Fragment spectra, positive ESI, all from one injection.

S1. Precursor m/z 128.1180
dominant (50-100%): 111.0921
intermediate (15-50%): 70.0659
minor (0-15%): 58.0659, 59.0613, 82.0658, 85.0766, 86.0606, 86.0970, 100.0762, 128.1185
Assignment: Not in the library, but it fragments like 1-Methylhistamine (Cn1cnc(CCN)c1) offset by +2.0157 = +H2. Likely C6H13N3, observed as [M+H]+. The scaffold is a hypothesis. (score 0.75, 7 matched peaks). Observed at 4.9 min.
Annotated peaks: 58.0659 C3H8N+ loss of C3H6N2; 70.0659 C4H8N+ loss of C2H6N2; 82.0658 C5H8N+ loss of CH6N2; 111.0921 C6H11N2+ loss of NH3; 128.1185 C6H14N3+ precursor

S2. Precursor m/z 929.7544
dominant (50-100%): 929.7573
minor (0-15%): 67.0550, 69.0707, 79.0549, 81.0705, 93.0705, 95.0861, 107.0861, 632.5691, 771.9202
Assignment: Tentative composition C59H102NaO6+. Observed at 5.1 min.
Annotated peaks: 67.0550 C5H7+; 69.0707 C5H9+; 79.0549 C6H7+; 81.0705 C6H9+; 93.0705 C7H9+; 95.0861 C7H11+; 107.0861 C8H11+; 929.7573 C59H102NaO6+ precursor

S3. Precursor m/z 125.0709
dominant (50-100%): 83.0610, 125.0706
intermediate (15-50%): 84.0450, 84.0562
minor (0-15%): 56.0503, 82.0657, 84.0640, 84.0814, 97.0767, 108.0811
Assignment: Composition C6H9N2O+; not identified further. Observed at 5.2 min.
Annotated peaks: 56.0503 C3H6N+ loss of C3H3NO; 82.0657 C5H8N+ loss of HNCO; 83.0610 C4H7N2+ loss of C2H2O; 84.0450 C4H6NO+ loss of C2H3N; 97.0767 C5H9N2+ loss of CO; 125.0706 C6H9N2O+ precursor

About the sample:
MS platform: Q Exactive Plus
Run details: run type: blank; method: C8 reverse phase, positive polarity, ddMS2, Q Exactive Plus
Dataset: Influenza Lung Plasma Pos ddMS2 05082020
